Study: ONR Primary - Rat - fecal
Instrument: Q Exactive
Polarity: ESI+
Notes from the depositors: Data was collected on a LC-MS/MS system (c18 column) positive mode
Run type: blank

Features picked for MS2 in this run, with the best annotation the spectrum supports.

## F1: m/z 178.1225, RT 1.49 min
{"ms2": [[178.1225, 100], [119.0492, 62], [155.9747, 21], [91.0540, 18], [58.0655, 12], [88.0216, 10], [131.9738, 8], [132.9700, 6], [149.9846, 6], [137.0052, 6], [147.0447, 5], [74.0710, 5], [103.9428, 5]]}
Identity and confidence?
Ion formula C11H16NO+; adduct and structure open. (p = 1.00).
Possible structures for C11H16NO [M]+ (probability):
- trimethyl(phenacyl)azanium, C[N+](C)(C)CC(=O)c1ccccc1: 0.23
- (3-formylphenyl)methyl-trimethylazanium, C[N+](C)(C)Cc1cccc(C=O)c1: 0.18
- (2-formylphenyl)methyl-trimethylazanium, C[N+](C)(C)Cc1ccccc1C=O: 0.17
- (4-formylphenyl)methyl-trimethylazanium, C[N+](C)(C)Cc1ccc(C=O)cc1: 0.04
- other: 0.38

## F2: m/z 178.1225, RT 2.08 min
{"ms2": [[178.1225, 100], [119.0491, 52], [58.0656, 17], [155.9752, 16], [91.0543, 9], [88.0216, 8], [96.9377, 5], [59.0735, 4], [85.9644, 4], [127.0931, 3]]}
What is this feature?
Ion formula C11H16NO+; adduct and structure open. (p = 1.00).
Possible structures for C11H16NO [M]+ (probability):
- (3-formylphenyl)methyl-trimethylazanium, C[N+](C)(C)Cc1cccc(C=O)c1: 0.29
- (2-formylphenyl)methyl-trimethylazanium, C[N+](C)(C)Cc1ccccc1C=O: 0.27
- trimethyl(phenacyl)azanium, C[N+](C)(C)CC(=O)c1ccccc1: 0.16
- (4-formylphenyl)methyl-trimethylazanium, C[N+](C)(C)Cc1ccc(C=O)cc1: 0.04
- other: 0.24

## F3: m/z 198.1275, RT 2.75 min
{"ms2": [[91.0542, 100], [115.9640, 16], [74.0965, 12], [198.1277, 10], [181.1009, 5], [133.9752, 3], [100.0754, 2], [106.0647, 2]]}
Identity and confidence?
Ion formula C14H16N+; adduct and structure open. (p = 1.00)

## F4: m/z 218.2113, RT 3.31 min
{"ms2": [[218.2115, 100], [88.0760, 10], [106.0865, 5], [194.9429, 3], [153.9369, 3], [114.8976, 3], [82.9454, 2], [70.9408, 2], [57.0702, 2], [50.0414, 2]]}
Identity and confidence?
Ion formula C12H28NO2+; adduct and structure open. (p = 0.99).
Possible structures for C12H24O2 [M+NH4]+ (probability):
- Dodecanoic acid, CCCCCCCCCCCC(=O)O: 0.30
- Methyl undecanoate, CCCCCCCCCCC(=O)OC: 0.05
- other: 0.65

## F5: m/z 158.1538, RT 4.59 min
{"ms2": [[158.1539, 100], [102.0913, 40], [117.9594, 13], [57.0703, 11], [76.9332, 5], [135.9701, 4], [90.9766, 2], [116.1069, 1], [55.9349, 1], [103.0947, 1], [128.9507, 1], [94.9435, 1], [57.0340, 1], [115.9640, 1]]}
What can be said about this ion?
Likely formula C9H19NO ([M+H]+, ion C9H20NO+). (p = 0.92)

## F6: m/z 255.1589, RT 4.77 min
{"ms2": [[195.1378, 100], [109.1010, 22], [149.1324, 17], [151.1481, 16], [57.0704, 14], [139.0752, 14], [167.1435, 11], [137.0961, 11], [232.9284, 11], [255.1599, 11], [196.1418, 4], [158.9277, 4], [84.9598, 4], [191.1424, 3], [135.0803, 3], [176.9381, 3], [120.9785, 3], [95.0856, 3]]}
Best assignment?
Likely formula C14H22O4 ([M+H]+, ion C14H23O4+). (p = 0.90)

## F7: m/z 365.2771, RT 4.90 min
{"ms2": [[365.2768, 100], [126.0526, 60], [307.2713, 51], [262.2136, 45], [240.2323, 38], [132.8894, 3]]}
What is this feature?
[M+Na]+ of C19H38N2O3: Lauramidopropyl betaine, CCCCCCCCCCCC(=O)NCCC[N+](C)(C)CC(=O)[O-], or an isomer much like it. Likely class: Carboxylic acids and derivatives. (p = 0.94).
Possible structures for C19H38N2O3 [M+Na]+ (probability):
- Lauramidopropyl betaine, CCCCCCCCCCCC(=O)NCCC[N+](C)(C)CC(=O)[O-]: 0.94
- other: 0.06

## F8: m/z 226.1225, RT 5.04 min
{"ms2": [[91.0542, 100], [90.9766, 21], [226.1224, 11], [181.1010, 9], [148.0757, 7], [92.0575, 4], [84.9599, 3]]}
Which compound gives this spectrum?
Ion formula C15H16NO+; adduct and structure open. (p = 1.00)

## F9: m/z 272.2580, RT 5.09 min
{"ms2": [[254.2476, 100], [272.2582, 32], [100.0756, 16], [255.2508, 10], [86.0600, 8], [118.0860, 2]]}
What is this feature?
Likely formula C16H33NO2 ([M+H]+, ion C16H34NO2+). (p = 0.81).
Possible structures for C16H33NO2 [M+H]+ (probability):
- CCCCCCCCCCCCN1CCOC(O)C1 (in silico): 0.11
- other: 0.89

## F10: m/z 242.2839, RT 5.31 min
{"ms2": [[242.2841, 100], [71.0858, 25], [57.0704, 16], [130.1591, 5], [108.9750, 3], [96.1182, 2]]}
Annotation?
Ion formula C16H36N+; adduct and structure open. Likely class: Organonitrogen compounds. (p = 1.00)

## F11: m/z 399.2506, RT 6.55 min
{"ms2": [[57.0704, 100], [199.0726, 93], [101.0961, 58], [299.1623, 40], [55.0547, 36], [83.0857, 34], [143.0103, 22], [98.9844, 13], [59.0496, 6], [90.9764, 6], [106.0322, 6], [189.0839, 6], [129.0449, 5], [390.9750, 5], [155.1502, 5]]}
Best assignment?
Ion formula C18H40O7P+; adduct and structure open. Likely class: Organic phosphoric acids and derivatives. (p = 1.00)

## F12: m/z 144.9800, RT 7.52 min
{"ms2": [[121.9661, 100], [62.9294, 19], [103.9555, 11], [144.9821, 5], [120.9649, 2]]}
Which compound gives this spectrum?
Unknown.

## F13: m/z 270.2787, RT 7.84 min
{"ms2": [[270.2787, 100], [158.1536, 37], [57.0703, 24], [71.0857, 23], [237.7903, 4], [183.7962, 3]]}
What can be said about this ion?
Likely formula C17H35NO ([M+H]+, ion C17H36NO+). (p = 0.97).
Possible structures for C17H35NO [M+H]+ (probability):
- N,N-bis(2-ethylhexyl)formamide, CCCCC(CC)CN(C=O)CC(CC)CCCC: 0.28
- N,N-dioctylformamide, CCCCCCCCN(C=O)CCCCCCCC: 0.06
- N-octylnonanamide, CCCCCCCCNC(=O)CCCCCCCC: 0.04
- other: 0.62

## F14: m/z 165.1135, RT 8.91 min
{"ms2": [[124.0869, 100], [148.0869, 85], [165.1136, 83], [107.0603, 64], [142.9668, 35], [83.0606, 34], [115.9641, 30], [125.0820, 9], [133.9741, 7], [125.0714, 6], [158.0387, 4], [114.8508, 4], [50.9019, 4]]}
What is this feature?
Best ion formula, uncertain: C8H13N4+. (p = 0.80)

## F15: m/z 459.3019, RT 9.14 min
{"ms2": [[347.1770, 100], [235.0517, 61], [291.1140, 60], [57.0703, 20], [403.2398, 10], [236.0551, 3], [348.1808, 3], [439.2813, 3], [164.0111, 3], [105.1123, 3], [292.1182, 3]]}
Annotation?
Likely formula C28H43O3P ([M+H]+, ion C28H44O3P+). Likely class: Benzene and substituted derivatives. (p = 0.90).
Possible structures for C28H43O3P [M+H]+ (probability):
- bis(2,4-ditert-butylphenyl) hydrogen phosphite, CC(C)(C)c1ccc(OP(O)Oc2ccc(C(C)(C)C)cc2C(C)(C)C)c(C(C)(C)C)c1: 0.49
- bis(3,5-ditert-butylphenyl) hydrogen phosphite, CC(C)(C)c1cc(OP(O)Oc2cc(C(C)(C)C)cc(C(C)(C)C)c2)cc(C(C)(C)C)c1: 0.03
- bis(3,4-ditert-butylphenyl) hydrogen phosphite, CC(C)(C)c1ccc(OP(O)Oc2ccc(C(C)(C)C)c(C(C)(C)C)c2)cc1C(C)(C)C: 0.03
- other: 0.45

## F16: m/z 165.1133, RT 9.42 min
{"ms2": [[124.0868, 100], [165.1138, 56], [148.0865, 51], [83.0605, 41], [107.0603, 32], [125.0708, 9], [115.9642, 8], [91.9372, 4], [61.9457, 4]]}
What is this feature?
Ion formula C8H13N4+; adduct and structure open. (p = 1.00)

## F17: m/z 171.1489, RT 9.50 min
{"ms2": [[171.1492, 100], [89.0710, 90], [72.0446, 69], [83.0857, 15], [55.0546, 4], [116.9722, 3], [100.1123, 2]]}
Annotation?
Likely formula C9H18N2O ([M+H]+, ion C9H19N2O+). (p = 0.90).
Possible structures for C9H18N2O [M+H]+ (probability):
- 3-Cyclohexyl-1,1-dimethylurea, CN(C)C(=O)NC1CCCCC1: 0.28
- other: 0.72

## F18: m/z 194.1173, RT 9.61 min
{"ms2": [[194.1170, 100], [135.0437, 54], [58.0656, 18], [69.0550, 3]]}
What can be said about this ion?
Likely formula C11H15NO2 ([M+H]+, ion C11H16NO2+). (p = 0.92).
Possible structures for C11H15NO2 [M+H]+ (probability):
- 1,3-Benzodioxolylbutanamine, CCC(N)Cc1ccc2c(c1)OCO2: 0.12
- CNC(C)Cc1cccc(C(=O)O)c1 (in silico): 0.07
- 3-[[ethyl(methyl)amino]methyl]benzoic acid, CCN(C)Cc1cccc(C(=O)O)c1: 0.06
- other: 0.75
